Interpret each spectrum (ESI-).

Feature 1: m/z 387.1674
387.167 100 precursor
207.102 3 C12H15O3- (C6H12O6 lost)
193.015 4 C9H5O5- (C9H22O4 lost)
163.113 13 C11H15O-
119.035 6 C4H7O4-
114.056 3
113.025 6 C5H5O3-
101.025 8 C4H5O3-
89.025 14 C3H5O3-
71.014 9 C3H3O2-
59.014 49 C2H3O2-
Annotation: Ion C18H27O9-, likely [M-H]- of C18H28O9; structure open. Class: Fatty Acyls. It comes off at 6.2 min. Collision energy 30.
Candidates for C18H28O9 [M-H]-, with the chance of each: 12:4+3O fatty acyl hexoside, O=C(O)CC1CCC(=O)C1CC=CCCOC1OC(CO)C(O)C(O)C1O (0.30); CC=CC(CC1C(=O)CCC1CC(=O)O)OC1OC(CO)C(O)C(O)C1O (0.07); beta-Glucopyranosyl-11-hydroxyjasmonic acid, CC(C=CCC1C(=O)CCC1CC(=O)O)OC1OC(CO)C(O)C(O)C1O (0.05); O=C(O)CC1CCC(=O)C1CC=CCCOC1C(CO)OC(O)C(O)C1O (0.04); CCC=CCC1C(=O)CC(OC2OC(CO)C(O)C(O)C2O)C1CC(=O)O (0.04); none of these (0.50)

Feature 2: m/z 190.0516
190.051 20 precursor
172.041 6 C10H6NO2- (H2O lost)
147.065 5
146.939 16
146.061 100 C9H8NO- (CO2 lost)
144.045 25 C9H6NO- (CH2O2 lost)
128.050 4 C9H6N- (CH2O3 lost)
102.949 48
Annotation: Composition C10H8NO3-; not identified further. It comes off at 6.4 min. Collision energy 30.

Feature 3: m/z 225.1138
225.114 50 precursor
59.014 100 C2H3O2- (C10H14O2 lost)
Annotation: Ion C12H17O4-, likely [M-H]- of C12H18O4; structure open. It comes off at 6.6 min. Collision energy 30.
Candidates for C12H18O4 [M-H]-, with the chance of each: 12-hydroxyjasmonic acid, O=C(O)CC1CCC(=O)C1CC=CCCO (0.42); 4'-hydroxyjasmonic acid, CC(O)C=CCC1C(=O)CCC1CC(=O)O (0.06); none of these (0.52)

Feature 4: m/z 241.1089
241.108 23 precursor
198.122 4
197.118 100 C11H17O3- (CO2 lost)
195.103 6 C11H15O3- (CH2O2 lost)
179.108 8 C11H15O2- (CH2O3 lost)
59.014 5 C2H3O2- (C10H14O3 lost)
Annotation: Composition C12H17O5-; not identified further. It comes off at 6.7 min. Collision energy 30.

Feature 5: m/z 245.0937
245.093 89 precursor
203.083 100 C11H11N2O2- (C2H2O lost)
201.103 10 C12H13N2O- (CO2 lost)
159.092 4 C10H11N2- (C3H2O3 lost)
116.050 17 C8H6N- (*c1c[nH]c2ccccc12)
116.035 37 C4H6NO3- (*C(NC(C)=O)C(=O)O)
98.025 16 C4H4NO2- (C9H9NO lost)
74.025 68 C2H4NO2- glycinate
70.030 17 C3H4NO- (C10H9NO2 lost)
58.030 12 C2H4NO- (C11H9NO2 lost)
Annotation: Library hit: N-Acetyltryptophan; C13H14N2O3; [M-H]-; CC(=O)NC(Cc1c[nH]c2ccccc12)C(=O)O. Belongs to Carboxylic acids and derivatives. It comes off at 6.7 min. Collision energy 30.

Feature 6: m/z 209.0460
209.046 15 precursor
121.030 100 C7H5O2- (C3H4O3 lost)
Annotation: Composition C10H9O5-; not identified further. It comes off at 6.7 min. Collision energy 30.

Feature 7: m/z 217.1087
217.109 55 precursor
199.098 8 C10H15O4- (H2O lost)
155.108 24 C9H15O2- (CH2O3 lost)
143.072 100 C7H11O3- (C3H6O2 lost)
125.061 7 C7H9O2- (C3H8O3 lost)
73.030 18 C3H5O2- (C7H12O3 lost)
67.904 17
Annotation: Composition C10H17O5-; not identified further. It comes off at 6.8 min. Collision energy 30.

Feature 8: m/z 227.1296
227.129 100 precursor
209.119 8 C12H17O3- (H2O lost)
187.895 3
165.129 16 C11H17O- (CH2O3 lost)
155.960 3
126.134 3
104.950 3
89.049 2
81.026 3
72.002 3
69.903 3
61.968 3
59.014 25 C2H3O2- (C10H16O2 lost)
Annotation: Composition C12H19O4-; not identified further. It comes off at 6.8 min. Collision energy 30.
Candidates for C12H20O4 [M-H]-, with the chance of each: Crocusatin H, CC1=C(C(O)CC(=O)O)C(C)(C)CC(O)C1 (0.13); none of these (0.87)

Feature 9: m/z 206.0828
206.083 48 precursor
164.072 100 C9H10NO2- (C2H2O lost)
162.983 6
147.045 27 C9H7O2- (*C(Cc1ccccc1)C(=O)O)
91.055 12 C7H7- (*Cc1ccccc1)
70.030 12 C3H4NO- (C8H8O2 lost)
58.030 20 C2H4NO- (C9H8O2 lost)
Annotation: C11H13NO3, seen as [M-H]-. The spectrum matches N-acetylphenylalanine, c1cccc(CC(NC(C)=O)C(=O)O)c1 (MSI level 2). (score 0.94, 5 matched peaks). It comes off at 6.9 min. Collision energy 30.

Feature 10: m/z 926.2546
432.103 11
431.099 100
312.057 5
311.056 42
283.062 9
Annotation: Not annotated. It comes off at 6.9 min. Collision energy 30.

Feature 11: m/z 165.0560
165.056 66 precursor
148.049 4
147.045 100 C9H7O2- (H2O lost)
121.066 79 C8H9O- (CO2 lost)
121.029 15 C7H5O2- (C2H4O lost)
119.050 65 C8H7O- (CH2O2 lost)
72.993 18 C2HO3- (C7H8 lost)
Annotation: Composition C9H9O3-; not identified further. It comes off at 7.1 min. Collision energy 30.

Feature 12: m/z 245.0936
245.093 93 precursor
203.083 100 C11H11N2O2- (C2H2O lost)
201.104 11 C12H13N2O- (CO2 lost)
159.093 5 C10H11N2- (C3H2O3 lost)
116.051 19 C8H6N- (*c1c[nH]c2ccccc12)
116.035 39 C4H6NO3- (*C(NC(C)=O)C(=O)O)
98.025 17 C4H4NO2- (C9H9NO lost)
74.025 75 C2H4NO2- glycinate
70.030 17 C3H4NO- (C10H9NO2 lost)
58.030 14 C2H4NO- (C11H9NO2 lost)
Annotation: Putatively N-Acetyltryptophan (C13H14N2O3, [M-H]-): CC(=O)NC(Cc1c[nH]c2ccccc12)C(=O)O. Class: Organic acids and derivatives > Carboxylic acids and derivatives. It comes off at 7.2 min. Collision energy 30.

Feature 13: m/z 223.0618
223.062 65 precursor
208.038 76 C10H8O5-•
193.014 20 C9H5O5- (C2H6 lost)
179.072 12 C10H11O3- (CO2 lost)
169.051 4 C8H9O4- (C3H2O lost)
165.052 7
164.048 100 C9H8O3-•
163.040 7 C9H7O3- coumarate
152.012 13 C7H4O4-•
149.025 99 C8H5O3- (C3H6O2 lost)
147.046 7
135.046 4 C8H7O2- (C3H4O3 lost)
121.030 9
Annotation: Sinapic acid, C11H12O5, [M-H]-, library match (level 2). SMILES COc1cc(C=CC(=O)O)cc(OC)c1O. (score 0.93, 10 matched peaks). It comes off at 7.3 min. Collision energy 30.

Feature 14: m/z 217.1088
217.108 100 precursor
199.098 5 C10H15O4- (H2O lost)
188.894 4
171.103 28 C9H15O3- (CH2O2 lost)
155.108 29 C9H15O2- (CH2O3 lost)
137.097 3 C9H13O- (CH4O4 lost)
127.113 1 C8H15O- (C2H2O4 lost)
124.891 2
Annotation: Composition C10H17O5-; not identified further. It comes off at 7.4 min. Collision energy 30.

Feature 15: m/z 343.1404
297.135 100 C15H21O6- (CH2O2 lost)
253.063 7
209.072 10
163.061 18 C6H11O5- (C10H12O3 lost)
101.025 6 C4H5O3-
73.030 8 C3H5O2-
59.014 8 C2H3O2-
Annotation: Composition C16H23O8-; not identified further. It comes off at 7.9 min. Collision energy 30.

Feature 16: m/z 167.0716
167.071 39 precursor
123.082 100 C8H11O- (CO2 lost)
107.050 9 C7H7O- (C2H4O2 lost)
Annotation: Ion C9H11O3-, likely [M-H]- of C9H12O3; structure open. It comes off at 8.0 min. Collision energy 30.

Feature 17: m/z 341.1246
341.124 68 precursor
121.029 100 C7H5O2-
Annotation: Ion C16H21O8-, likely [M-H]- of C16H22O8; structure open. Class: Benzene and substituted derivatives. It comes off at 8.1 min. Collision energy 30.
Candidates for C16H22O8 [M-H]-, with the chance of each: O=C(O)c1ccc(C(=O)OCCOCCOCCOCCO)cc1 (in silico) (0.15); bis[2-(2-hydroxyethoxy)ethyl] benzene-1,4-dicarboxylate, O=C(OCCOCCO)c1ccc(C(=O)OCCOCCO)cc1 (0.05); O=C(O)c1cccc(C(=O)OCCOCCOCCOCCO)c1 (in silico) (0.03); none of these (0.77)

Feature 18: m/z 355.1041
355.103 42 precursor
311.079 4
297.098 10 C14H17O7- (C2H2O2 lost)
209.046 53 C10H9O5- (C6H10O4 lost)
165.019 13 C8H5O4- (C8H14O5 lost)
130.087 8
121.029 100 C7H5O2-
Annotation: Ion C16H19O9-, likely [M-H]- of C16H20O9; structure open. Class: Benzene and substituted derivatives. It comes off at 8.3 min. Collision energy 30.
Candidates for C16H20O9 [M-H]-, with the chance of each: O=C(O)COCCOCCOC(=O)c1ccc(C(=O)OCCO)cc1 (in silico) (0.14); none of these (0.86)

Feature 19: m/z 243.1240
243.124 100 precursor
226.117 5
225.113 98 C12H17O4- (H2O lost)
207.103 41 C12H15O3- (2 H2O lost)
199.133 20 C11H19O3- (CO2 lost)
193.189 4
181.124 21 C11H17O2- (CH2O3 lost)
163.113 6 C11H15O- (CH4O4 lost)
125.097 8 C8H13O- (C4H6O4 lost)
99.009 27 C4H3O3- (*C(=O)CCC(=O)O)
68.949 5
68.946 8
61.989 5
Annotation: Level 2: 4-Oxododecanedioic acid | C12H20O5 | [M-H]- | O=C(O)CCCCCCCC(=O)CCC(=O)O A positional isomer or stereoisomer could give the same spectrum. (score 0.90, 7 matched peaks). It comes off at 8.3 min. Collision energy 30.

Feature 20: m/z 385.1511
385.151 60 precursor
317.030 14
121.029 100 C7H5O2-
Annotation: Ion C18H25O9-, likely [M-H]- of C18H26O9; structure open. It comes off at 8.3 min. Collision energy 30.
Candidates for C18H26O9 [M-H]-, with the chance of each: O=C(O)c1ccc(C(=O)OCCOCCOCCOCCOCCO)cc1 (in silico) (0.11); O=C(O)c1ccccc1C(=O)OCCOCCOCCOCCOCCO (in silico) (0.07); O=C(OCCOCCO)c1ccccc1C(=O)OCCOCCOCCO (0.03); none of these (0.79)

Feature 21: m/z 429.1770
429.176 75 precursor
121.029 100 C7H5O2-
59.014 6 C2H3O2-
Annotation: Ion C20H29O10-, likely [M-H]- of C20H30O10; structure open. It comes off at 8.6 min. Collision energy 30.
Candidates for C20H30O10 [M-H]-, with the chance of each: O=C(O)c1ccc(C(=O)OCCOCCOCCOCCOCCOCCO)cc1 (in silico) (0.15); O=C(O)c1cccc(C(=O)OCCOCCOCCOCCOCCOCCO)c1 (in silico) (0.03); none of these (0.82)

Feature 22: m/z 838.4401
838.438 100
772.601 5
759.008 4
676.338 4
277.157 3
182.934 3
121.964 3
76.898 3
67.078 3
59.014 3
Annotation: Not annotated. It comes off at 8.9 min. Collision energy 30.

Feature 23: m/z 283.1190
283.119 81 precursor
240.133 6
239.129 100 C13H19O4- (CO2 lost)
195.139 4 C12H19O2- (C2O4 lost)
151.112 9 C10H15O- (C4H4O5 lost)
57.035 4 C3H5O-
Annotation: Ion C14H19O6-, likely [M-H]- of C14H20O6; structure open. It comes off at 8.9 min. Collision energy 30.
Candidates for C14H20O6 [M-H]-, with the chance of each: Cc1c(CCCC(C)O)oc(CCC(=O)O)c1C(=O)O (0.19); CC1OC1C1(C(=O)O)CCCCC1(C(=O)O)C1OC1C (0.05); none of these (0.76)

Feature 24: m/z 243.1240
243.123 100 precursor
226.116 5
225.113 55 C12H17O4- (H2O lost)
207.103 23 C12H15O3- (2 H2O lost)
199.133 10 C11H19O3- (CO2 lost)
181.123 12 C11H17O2- (CH2O3 lost)
174.957 3
155.145 3 C10H19O- (C2O4 lost)
99.009 15 C4H3O3- (*C(=O)CCC(=O)O)
61.988 6
56.012 3
Annotation: [M-H]-, C12H20O5, O=C(O)CCCCCCCC(=O)CCC(=O)O, 4-Oxododecanedioic acid [level 2] In shorthand, FA 12:2;O3. Belongs to Organic acids and derivatives > Keto acids and derivatives. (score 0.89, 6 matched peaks). It comes off at 8.9 min. Collision energy 30.

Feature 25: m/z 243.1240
243.124 90 precursor
199.134 23 C11H19O3- (CO2 lost)
157.806 9
99.082 100 C6H11O- (C6H8O4 lost)
73.029 16 C3H5O2- (C9H14O3 lost)
61.989 15
Annotation: Composition C12H19O5-; not identified further. It comes off at 9.6 min. Collision energy 30.

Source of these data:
Instrument: Thermo Scientific Q Exactive Plus
